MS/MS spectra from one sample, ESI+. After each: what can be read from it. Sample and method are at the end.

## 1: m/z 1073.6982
(129.067 9) [C5H9N2O2+]
(147.077 12) [C5H11N2O3+]
(337.254 5)
(483.323 11)
(484.317 8)
(501.334 100)
(502.337 31)
(503.341 7)
(519.344 24)
(520.347 8)
(537.354 47)
(538.358 16)
Assignment: Composition C58H97N4O14+; not identified further. Observed at 232 s.
Ranked candidates for C29H48N2O7 [2M+H]+: Gln-aMCA, CC(CCC(=O)NC(CCC(N)=O)C(=O)O)C1CCC2C3C(O)C(O)C4CC(O)CCC4(C)C3CCC12C (in silico): 8%; Gln-CA, CC(CCC(=O)NC(CCC(N)=O)C(=O)O)C1CCC2C3C(O)CC4CC(O)CCC4(C)C3CC(O)C12C: 7%; something else: 85%

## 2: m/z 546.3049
(134.046 2) [C4H8NO4+]
(156.028 26) [C4H7NNaO4+]
(157.032 1)
(319.242 2)
(337.256 2)
(413.267 13)
(414.271 6)
(429.233 1) [C25H33O6+]
(430.290 2)
(431.281 5)
(432.281 2) [C25H38NO5+]
(456.310 2)
(465.253 2)
(470.287 1) [C26H41NNaO5+]
(482.260 3)
(500.270 2) [C26H39NNaO7+]
(510.279 1)
(526.250 1)
(528.294 7) [C28H43NNaO7+]
(529.293 3)
(544.261 3)
(546.304 100) [C28H45NNaO8+ (precursor)]
Assignment: Composition C28H45NNaO8+; not identified further. Likely class: Steroids and steroid derivatives. Observed at 241 s.

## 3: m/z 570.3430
(105.069 4)
(135.046 5) [C8H7O2+]
(139.040 8) [C7H7O3+]
(152.072 58) [C8H10NO2+]
(159.117 7) [C12H15+]
(161.135 3)
(175.112 3)
(181.051 25) [C9H9O4+]
(198.079 100) [C9H12NO4+]
(199.081 19)
(213.169 3)
(231.115 5)
(280.121 4)
(319.247 6)
(337.260 14) [C17H37O6+]
(338.257 3)
(355.266 7) [C24H35O2+]
(552.324 7)
Assignment: Ion C33H48NO7+, likely [M+H]+ of C33H47NO7; structure open. Likely class: Steroids and steroid derivatives. Observed at 257 s.
Ranked candidates for C33H47NO7 [M+H]+: CC(CCC(=O)NC(Cc1ccc(O)c(O)c1)C(=O)O)C1CCC2C3C(=O)CC4CC(O)CCC4(C)C3CCC12C (in silico): 20%; something else: 80%

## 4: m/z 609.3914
(132.082 8) [C9H10N+]
(159.093 26) [C10H11N2+]
(160.080 6)
(161.143 6)
(187.008 4)
(187.091 5)
(202.089 100) [C12H12NO2+]
(203.092 11)
(204.097 4)
(219.116 33)
(220.125 5)
(239.179 4)
(315.212 4)
(319.246 6) [C24H31+]
(326.259 6)
(337.254 4)
(443.287 4)
(573.368 9) [C36H49N2O4+]
(574.392 5)
(591.382 4)
(606.303 13)
(607.305 4)
Assignment: Ion C36H53N2O6+, likely [M+H]+ of C36H52N2O6; structure open. Likely class: Steroids and steroid derivatives. Observed at 340 s.
Ranked candidates for C36H52N2O6 [M+H]+: COC(=O)C(Cc1c[nH]c2ccccc12)NC(=O)CCC(C)C1CCC2C3C(O)C(O)C4CC(O)CCC4(C)C3CCC12C (in silico): 17%; something else: 83%

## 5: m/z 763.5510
(95.087 3)
(147.119 3) [C11H15+]
(159.117 6) [C12H15+]
(161.133 9) [C12H17+]
(173.134 4) [C13H17+]
(213.164 4) [C16H21+]
(319.242 3) [C24H31+]
(337.257 19) [C24H33O+]
(338.257 7)
(343.267 5)
(355.266 100) [C24H35O2+]
(356.270 21)
(357.271 3)
(373.275 48) [C24H37O3+]
(374.279 15)
Assignment: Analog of *OC1CCC2(C)C(C1)CC(O)C1C2CC(O)C2(C)C(C(C)CCC(=O)O)CCC12 with * = one 20:5 acyl chain; mass difference +70.0419, +C4H6O. Likely C48H74O7, observed as [M+H]+. The formula is firmer than the structure. Observed at 384 s.

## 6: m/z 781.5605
(159.119 12) [C12H15+]
(161.134 4) [C12H17+]
(173.134 4) [C13H17+]
(199.152 4) [C15H19+]
(213.168 3)
(313.221 6) [C21H29O2+]
(319.242 5) [C24H31+]
(337.255 10) [C24H33O+]
(338.260 5)
(341.250 3)
(355.266 100) [C24H35O2+]
(356.270 22)
(357.272 4)
(373.275 38) [C24H37O3+]
(374.281 8)
Assignment: Composition C48H77O8+; not identified further. Likely class: Steroids and steroid derivatives. Observed at 399 s.

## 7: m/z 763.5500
(131.087 4)
(145.103 4) [C11H13+]
(147.119 3) [C11H15+]
(159.118 11) [C12H15+]
(161.133 5) [C12H17+]
(207.139 4) [C13H19O2+]
(213.164 4) [C16H21+]
(229.161 5) [C16H21O+]
(241.194 4) [C18H25+]
(319.242 6) [C24H31+]
(337.254 26) [C24H33O+]
(338.258 4)
(353.250 4) [C24H33O2+]
(355.266 100) [C24H35O2+]
(356.269 26)
(357.271 4)
(373.276 28) [C24H37O3+]
(374.280 6)
Assignment: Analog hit: *OC1CCC2(C)C(C1)CC(O)C1C2CC(O)C2(C)C(C(C)CCC(=O)O)CCC12 with * = one 22:5 acyl chain | [M+H]+ | delta +42.0106 | +C2H2O. Ion C48H75O7+, neutral C48H74O7. The link is tentative. Observed at 399 s.

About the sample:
Instrument: maXis
Run type: standard
Method: maXis Q-ToF LC-MS/MS
Material: synthetic conjugated bile acid mixture (bile acids CA, CDCA, DCA, HDCA, UDCA, muricholic acids with amino acids)
Data set: Synthetic Conjugated Bile Acid Mixtures qtof
